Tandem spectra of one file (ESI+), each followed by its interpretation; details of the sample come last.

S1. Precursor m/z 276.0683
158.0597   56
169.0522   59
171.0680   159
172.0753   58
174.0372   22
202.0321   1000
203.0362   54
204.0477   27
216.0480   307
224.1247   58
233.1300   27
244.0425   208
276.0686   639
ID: Assigned ions: 216.0480 C12H10NOS+, 202.0321 C11H8NOS+. Composition C14H14NO3S+; not identified further. Confidence 0.99. Elutes at 5.7 min.

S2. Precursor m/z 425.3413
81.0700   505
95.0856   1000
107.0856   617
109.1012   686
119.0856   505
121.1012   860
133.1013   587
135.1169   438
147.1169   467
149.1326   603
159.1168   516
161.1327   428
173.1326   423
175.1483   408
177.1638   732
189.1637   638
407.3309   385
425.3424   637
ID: Main product ions: 189.1637 C14H21+, 177.1638 C13H21+, 121.1012 C9H13+, 109.1012 C8H13+, 107.0856 C8H11+, 95.0856 C7H11+. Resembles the [M+H]+ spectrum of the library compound (CC(=CCCC(C)C1CCC2(C)C3=CCC4C(C)(C)C(=O)CCC4(C)C3CCC12C)C(=O)O, m/z 455.3520); the precursor differs by -CH2O. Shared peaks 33, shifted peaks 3. So [M+H]+ of C29H44O2. The formula is firmer than the structure. Elutes at 5.7 min.

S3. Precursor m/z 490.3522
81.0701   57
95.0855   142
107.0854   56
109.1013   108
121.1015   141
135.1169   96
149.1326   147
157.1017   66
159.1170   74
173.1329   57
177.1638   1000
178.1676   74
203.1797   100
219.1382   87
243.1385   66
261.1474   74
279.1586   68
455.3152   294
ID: Main product ions: 455.3152 C29H43O4+, 177.1638 C13H21+. Likely formula C29H44O5 ([M+NH4]+, ion C29H48NO5+). Confidence 0.98. Elutes at 5.7 min.

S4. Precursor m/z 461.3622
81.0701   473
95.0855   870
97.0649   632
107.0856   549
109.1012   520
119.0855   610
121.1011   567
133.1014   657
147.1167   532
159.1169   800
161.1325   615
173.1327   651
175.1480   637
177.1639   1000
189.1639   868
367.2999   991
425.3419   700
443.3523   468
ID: Assigned ions: 425.3419 C29H45O2+, 189.1639 C14H21+, 177.1639 C13H21+, 159.1169 C12H15+, 133.1014 C10H13+, 95.0855 C7H11+. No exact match. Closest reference: Panaxatriol, CC1(C)CCCC(C)(C2CCC3(C)C2C(O)CC2C4(C)CCC(O)C(C)(C)C4C(O)CC23C)O1 ([M+H-H2O]+ 459.3833), shifted by +1.9793 (+O -CH2). (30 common, 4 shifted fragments) Ion formula C29H49O4+. The formula is firmer than the structure. Elutes at 5.7 min.

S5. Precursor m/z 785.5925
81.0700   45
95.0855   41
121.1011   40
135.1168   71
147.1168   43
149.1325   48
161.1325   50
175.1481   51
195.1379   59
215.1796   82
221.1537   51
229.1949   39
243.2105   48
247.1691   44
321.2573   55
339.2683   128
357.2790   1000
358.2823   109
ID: Main product ions: 357.2790 C24H37O2+, 339.2683 C24H35O+, 321.2573 C24H33+, 215.1796 C16H23+, 195.1379 C12H19O2+, 135.1168 C10H15+. Composition C48H81O8+; not identified further. Class: Steroids and steroid derivatives. Confidence 1.00. Elutes at 5.7 min.
Structure candidates for C24H40O4 [2M+H]+, most likely first: 30% Deoxycholic acid, CC(CCC(=O)O)C1CCC2C3CCC4CC(O)CCC4(C)C3CC(O)C12C; 13% ChenoDeoxyCholic acid, CC(CCC(=O)O)C1CCC2C3C(O)CC4CC(O)CCC4(C)C3CCC12C; 5% Hyodeoxycholic acid, CC(CCC(=O)O)C1CCC2C3CC(O)C4CC(O)CCC4(C)C3CCC12C; 4% CC(CCC(=O)O)C1CCC2C3CCC4CC(O)CCC4(C)C3C(O)CC12C; 3% 1beta,3alpha-Dihydroxy-5beta-cholan-24-oic Acid, CC(CCC(=O)O)C1CCC2C3CCC4CC(O)CC(O)C4(C)C3CCC12C; 45% something else

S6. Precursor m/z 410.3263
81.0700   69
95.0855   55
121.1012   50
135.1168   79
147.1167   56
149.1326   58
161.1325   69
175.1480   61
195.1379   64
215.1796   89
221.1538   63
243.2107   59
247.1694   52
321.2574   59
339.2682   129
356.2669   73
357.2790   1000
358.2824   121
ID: Assigned ions: 357.2790 C24H37O2+, 339.2682 C24H35O+. [M+NH4]+ of C24H40O4: ChenoDeoxyCholic acid, CC(CCC(=O)O)C1CCC2C3C(O)CC4CC(O)CCC4(C)C3CCC12C, or an isomer much like it. Class: Steroids and steroid derivatives. Confidence 0.91. Elutes at 5.7 min.
Structure candidates for C24H40O4 [M+NH4]+, most likely first: 30% Deoxycholic acid, CC(CCC(=O)O)C1CCC2C3CCC4CC(O)CCC4(C)C3CC(O)C12C; 11% ChenoDeoxyCholic acid, CC(CCC(=O)O)C1CCC2C3C(O)CC4CC(O)CCC4(C)C3CCC12C; 9% Hyodeoxycholic acid, CC(CCC(=O)O)C1CCC2C3CC(O)C4CC(O)CCC4(C)C3CCC12C; 5% 11beta,12beta-Dihydroxy-5beta-cholan-24-oic Acid, CC(CCC(=O)O)C1CCC2C3CCC4CCCCC4(C)C3C(O)C(O)C12C; 5% CC(CCC(=O)O)C1CCC2C3CCC4CC(O)CCC4(C)C3C(O)CC12C; 40% something else

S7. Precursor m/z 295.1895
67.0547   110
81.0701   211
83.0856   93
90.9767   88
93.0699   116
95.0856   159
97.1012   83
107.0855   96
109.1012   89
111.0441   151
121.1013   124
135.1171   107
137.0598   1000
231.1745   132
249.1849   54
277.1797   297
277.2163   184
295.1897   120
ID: Fragments: 277.1797 C17H25O3+, 137.0598 C8H9O2+. Composition C17H27O4+; not identified further. Confidence 0.99. Elutes at 5.8 min.

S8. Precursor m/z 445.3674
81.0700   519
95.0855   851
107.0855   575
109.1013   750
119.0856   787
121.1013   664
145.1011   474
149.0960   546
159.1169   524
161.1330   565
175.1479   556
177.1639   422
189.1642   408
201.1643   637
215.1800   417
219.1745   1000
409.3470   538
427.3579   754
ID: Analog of Allobetulin (CC1(C)CCC23CCC4(C)C(CCC5C6(C)CCC(O)C(C)(C)C6CCC54C)C2C1OC3); mass difference +1.9793, +O -CH2. (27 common, 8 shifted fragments) Formula C29H48O3, [M+H]+. The scaffold is a hypothesis. Elutes at 5.8 min.

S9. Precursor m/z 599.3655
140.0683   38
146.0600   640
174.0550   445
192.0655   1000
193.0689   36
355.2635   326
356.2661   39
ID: Assigned ions: 192.0655 C10H10NO3+, 146.0600 C9H8NO+. Likely formula C34H47NO7 ([M+NH4]+, ion C34H51N2O7+). Class: Steroids and steroid derivatives. Confidence 0.98. Elutes at 5.9 min.
Structure candidates for C34H47NO7 [M+NH4]+, most likely first: 15% CC(CCC(=O)O)C1CCC2C3C(O)CC4CC(OC(=O)CC5C(=O)Nc6ccccc65)CCC4(C)C3CC(O)C12C (in silico); 85% something else

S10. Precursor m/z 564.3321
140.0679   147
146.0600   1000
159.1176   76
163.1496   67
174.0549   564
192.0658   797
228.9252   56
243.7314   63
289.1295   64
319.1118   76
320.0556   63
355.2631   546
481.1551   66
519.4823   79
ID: Main product ions: 355.2631 C24H35O2+, 192.0658 C10H10NO3+, 174.0549 C10H8NO2+, 146.0600 C9H8NO+. Likely formula C34H45NO6 ([M+H]+, ion C34H46NO6+). Class: Steroids and steroid derivatives. Confidence 0.92. Elutes at 5.9 min.
Structure candidates for C34H45NO6 [M+H]+, most likely first: 14% CC(CCC(=O)O)C1CCC2C3C(=O)CC4CC(OC(=O)CC5C(=O)Nc6ccccc65)CCC4(C)C3CCC12C (in silico); 5% CC(CCC(=O)O)C1CCC2C3CCC4CC(OC(=O)CC5C(=O)Nc6ccccc65)CCC4(C)C3CC(=O)C12C (in silico); 81% something else

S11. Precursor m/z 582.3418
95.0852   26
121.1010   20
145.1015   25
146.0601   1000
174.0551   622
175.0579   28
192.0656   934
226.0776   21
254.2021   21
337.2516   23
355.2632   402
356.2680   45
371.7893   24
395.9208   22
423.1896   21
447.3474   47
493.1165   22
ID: Main product ions: 192.0656 C10H10NO3+, 174.0551 C10H8NO2+, 146.0601 C9H8NO+. Likely formula C34H47NO7 ([M+H]+, ion C34H48NO7+). Confidence 0.96. Elutes at 5.9 min.
Structure candidates for C34H47NO7 [M+H]+, most likely first: 17% CC(CCC(=O)O)C1CCC2C3C(O)CC4CC(OC(=O)CC5C(=O)Nc6ccccc65)CCC4(C)C3CC(O)C12C (in silico); 83% something else

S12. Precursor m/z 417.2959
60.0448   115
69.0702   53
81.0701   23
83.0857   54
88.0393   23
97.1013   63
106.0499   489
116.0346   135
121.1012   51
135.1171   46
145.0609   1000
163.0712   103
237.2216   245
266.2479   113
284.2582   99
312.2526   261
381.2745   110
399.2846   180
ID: Fragment formulas: 312.2526 C18H34NO3+, 145.0609 C5H9N2O3+, 106.0499 C3H8NO3+. Likely formula C21H40N2O6 ([M+H]+, ion C21H41N2O6+). Confidence 1.00. Elutes at 6.0 min.
Structure candidates for C21H40N2O6 [M+H]+, most likely first: 15% CCCCCCCCCCCCCC(O)CC(=O)NCC(=O)NC(CO)C(=O)O (in silico); 6% CC(C)CCCCCCCCCCC(O)CC(=O)NCC(=O)NC(CO)C(=O)O (in silico); 79% something else

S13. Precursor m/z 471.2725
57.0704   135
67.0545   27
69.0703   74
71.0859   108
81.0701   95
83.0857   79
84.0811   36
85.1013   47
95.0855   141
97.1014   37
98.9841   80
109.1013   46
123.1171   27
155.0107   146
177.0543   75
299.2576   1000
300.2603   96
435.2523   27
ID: Lipid LPG 15:0 (C21H43O9P, [M+H]+); chains and positions are not fixed. Confidence 0.93. Elutes at 6.0 min.

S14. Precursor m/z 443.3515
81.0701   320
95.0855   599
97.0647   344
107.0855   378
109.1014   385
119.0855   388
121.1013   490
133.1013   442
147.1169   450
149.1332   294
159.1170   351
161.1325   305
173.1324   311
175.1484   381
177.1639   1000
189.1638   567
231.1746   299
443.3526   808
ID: Peaks explained: 189.1638 C14H21+, 177.1639 C13H21+, 147.1169 C11H15+, 133.1013 C10H13+, 121.1013 C9H13+, 95.0855 C7H11+. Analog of 22-Hydoxy-2-hopen-1-one (CC(C)(O)C1CCC2(C)C1CCC1(C)C2CCC2C3(C)C(=O)C=CC(C)(C)C3CCC21C); mass difference +1.9793, +O -CH2. 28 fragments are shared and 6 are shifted. Ion C29H47O3+, neutral C29H46O3. The scaffold is a hypothesis. Elutes at 6.0 min.

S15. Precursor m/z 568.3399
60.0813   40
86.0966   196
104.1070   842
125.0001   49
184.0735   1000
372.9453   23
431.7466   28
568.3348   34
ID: Main product ions: 184.0735 C5H15NO4P+, 104.1070 C5H14NO+. lysophosphatidylcholine; LPC 22:6; C30H50NO7P; [M+H]+. Elutes at 6.0 min.

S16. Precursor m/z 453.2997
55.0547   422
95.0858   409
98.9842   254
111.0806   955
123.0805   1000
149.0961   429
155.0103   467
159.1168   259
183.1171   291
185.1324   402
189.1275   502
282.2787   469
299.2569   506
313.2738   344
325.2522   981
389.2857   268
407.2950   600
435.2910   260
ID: Peaks explained: 325.2522 C23H33O+, 123.0805 C8H11O+, 111.0806 C7H11O+. Likely formula C29H40O4 ([M+H]+, ion C29H41O4+). Confidence 0.86. Elutes at 6.1 min.

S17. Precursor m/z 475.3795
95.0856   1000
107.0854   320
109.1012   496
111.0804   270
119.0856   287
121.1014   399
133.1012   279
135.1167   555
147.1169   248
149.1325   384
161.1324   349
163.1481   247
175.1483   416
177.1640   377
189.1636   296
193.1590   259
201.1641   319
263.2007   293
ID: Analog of Soyaspongenol C (CC1(C)C=CC2(C)CCC3(C)C(=CCC4C5(C)CCC(O)C(C)(CO)C5CCC43C)C2C1); mass difference +34.0055, +H2O2. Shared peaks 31, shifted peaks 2. Formula C30H50O4, [M+H]+. Suggests two hydroxyls across a double bond. The scaffold is a hypothesis. Elutes at 6.1 min.

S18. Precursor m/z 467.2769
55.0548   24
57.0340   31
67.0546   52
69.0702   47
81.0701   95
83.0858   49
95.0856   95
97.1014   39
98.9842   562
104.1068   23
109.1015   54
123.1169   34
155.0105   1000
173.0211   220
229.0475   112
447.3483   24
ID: Assigned ions: 229.0475 C6H14O7P+, 173.0211 C3H10O6P+, 155.0105 C3H8O5P+, 98.9842 H4O4P+. Composition C22H44O8P+; not identified further. Class: Glycerophospholipids. Confidence 0.99. Elutes at 6.1 min.

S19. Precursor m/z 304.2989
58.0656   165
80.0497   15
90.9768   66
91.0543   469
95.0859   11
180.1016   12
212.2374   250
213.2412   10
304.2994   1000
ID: Peaks explained: 212.2374 C14H30N+, 91.0543 C7H7+, 58.0656 C3H8N+. [M]+ of C21H38N: Benzododecinium, CCCCCCCCCCCC[N+](C)(C)Cc1ccccc1, or an isomer much like it. Class: Benzene and substituted derivatives. Confidence 0.96. Elutes at 6.2 min.
Structure candidates for C21H38N [M]+, most likely first: 96% Benzododecinium, CCCCCCCCCCCC[N+](C)(C)Cc1ccccc1; 4% something else

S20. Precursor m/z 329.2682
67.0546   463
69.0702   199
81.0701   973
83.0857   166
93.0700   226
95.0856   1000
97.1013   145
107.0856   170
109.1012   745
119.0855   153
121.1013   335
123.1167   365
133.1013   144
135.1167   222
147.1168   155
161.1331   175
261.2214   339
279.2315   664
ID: Likely formula C19H36O4 ([M+H]+, ion C19H37O4+). Confidence 0.87. Elutes at 6.2 min.

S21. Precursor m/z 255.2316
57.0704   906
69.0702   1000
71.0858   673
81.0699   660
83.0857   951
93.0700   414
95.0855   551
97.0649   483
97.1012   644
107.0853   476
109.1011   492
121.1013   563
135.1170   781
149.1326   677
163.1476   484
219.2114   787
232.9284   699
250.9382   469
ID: Peaks explained: 219.2114 C16H27+, 135.1170 C10H15+, 83.0857 C6H11+, 71.0858 C5H11+, 69.0702 C5H9+, 57.0704 C4H9+. Composition C16H31O2+; not identified further. Class: Fatty Acyls. Confidence 1.00. Elutes at 6.2 min.

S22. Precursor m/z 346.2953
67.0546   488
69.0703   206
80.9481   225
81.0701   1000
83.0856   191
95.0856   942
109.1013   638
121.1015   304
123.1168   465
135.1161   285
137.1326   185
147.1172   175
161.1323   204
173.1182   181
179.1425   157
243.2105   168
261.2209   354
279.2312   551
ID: Fragment formulas: 279.2312 C18H31O2+, 109.1013 C8H13+, 95.0856 C7H11+, 81.0701 C6H9+. Likely formula C19H36O4 ([M+NH4]+, ion C19H40NO4+). Confidence 0.94. Elutes at 6.2 min.

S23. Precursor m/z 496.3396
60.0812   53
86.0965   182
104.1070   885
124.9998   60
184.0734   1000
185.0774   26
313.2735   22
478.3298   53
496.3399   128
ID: Assigned ions: 184.0734 C5H15NO4P+, 104.1070 C5H14NO+, 86.0965 C5H12N+. lysophosphatidylcholine; LPC 16:0; C24H50NO7P; [M+H]+. Elutes at 6.2 min.

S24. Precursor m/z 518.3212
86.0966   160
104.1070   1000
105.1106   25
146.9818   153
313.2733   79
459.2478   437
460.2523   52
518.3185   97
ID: Peaks explained: 459.2478 C21H41NaO7P+, 104.1070 C5H14NO+. Lipid LPC 16:0 (C24H50NO7P, [M+Na]+), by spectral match. Compound class: lysophosphatidylcholine. Elutes at 6.2 min.

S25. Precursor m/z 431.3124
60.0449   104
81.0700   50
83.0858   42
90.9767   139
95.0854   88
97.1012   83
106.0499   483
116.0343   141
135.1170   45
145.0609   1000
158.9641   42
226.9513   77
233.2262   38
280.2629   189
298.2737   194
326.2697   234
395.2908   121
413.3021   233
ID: Peaks explained: 413.3021 C22H41N2O5+, 326.2697 C19H36NO3+, 298.2737 C18H36NO2+, 280.2629 C18H34NO+, 145.0609 C5H9N2O3+, 106.0499 C3H8NO3+. Likely formula C22H42N2O6 ([M+H]+, ion C22H43N2O6+). Class: Carboxylic acids and derivatives. Confidence 1.00. Elutes at 6.2 min.
Structure candidates for C22H42N2O6 [M+H]+, most likely first: 30% N-3-hydroxy-13-methyl-hexadecanoyl glycyl-serine, CC(C)CCCCCCCCCCCC(O)CC(=O)NCC(=O)NC(CO)C(=O)O; 3% CCCCCCCCCCCCCCC(O)CC(=O)NCC(=O)NC(CO)C(=O)O (in silico); 3% CCCC(C)CCCCCCCCCC(O)CC(=O)NCC(=O)NC(CO)C(=O)O; 64% something else

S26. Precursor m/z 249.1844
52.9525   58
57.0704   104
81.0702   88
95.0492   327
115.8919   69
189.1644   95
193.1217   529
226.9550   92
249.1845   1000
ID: Peaks explained: 193.1217 C12H17O2+, 189.1644 C14H21+, 95.0492 C6H7O+, 81.0702 C6H9+, 57.0704 C4H9+. Likely formula C16H24O2 ([M+H]+, ion C16H25O2+). Confidence 0.92. Elutes at 6.3 min.
Structure candidates for C16H24O2 [M+H]+, most likely first: 13% 3',5'-Bis(tert-butyl)-4'-hydroxyacetophenone, CC(=O)c1cc(C(C)(C)C)c(O)c(C(C)(C)C)c1; 7% (4-tert-butylphenyl) hexanoate, CCCCCC(=O)Oc1ccc(C(C)(C)C)cc1 (in silico); 80% something else

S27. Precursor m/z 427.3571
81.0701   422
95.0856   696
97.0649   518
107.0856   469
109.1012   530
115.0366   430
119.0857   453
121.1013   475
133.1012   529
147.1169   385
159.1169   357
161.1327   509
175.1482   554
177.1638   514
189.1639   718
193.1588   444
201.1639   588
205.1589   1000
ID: Fragment formulas: 205.1589 C14H21O+, 189.1639 C14H21+, 95.0856 C7H11+. Composition C29H47O2+; not identified further. Class: Prenol lipids. Confidence 1.00. Elutes at 6.3 min.

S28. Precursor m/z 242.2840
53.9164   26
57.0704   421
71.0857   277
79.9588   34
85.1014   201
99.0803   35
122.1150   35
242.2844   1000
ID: Fragments: 85.1014 C6H13+, 71.0857 C5H11+, 57.0704 C4H9+. Composition C16H36N+; not identified further. Confidence 1.00. Elutes at 6.4 min.

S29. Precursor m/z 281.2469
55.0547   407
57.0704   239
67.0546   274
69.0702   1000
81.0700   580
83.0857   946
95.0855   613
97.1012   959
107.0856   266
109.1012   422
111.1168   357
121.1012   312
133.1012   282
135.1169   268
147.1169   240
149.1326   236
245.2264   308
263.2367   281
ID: Composition C18H33O2+; not identified further. Confidence 1.00. Elutes at 6.4 min.
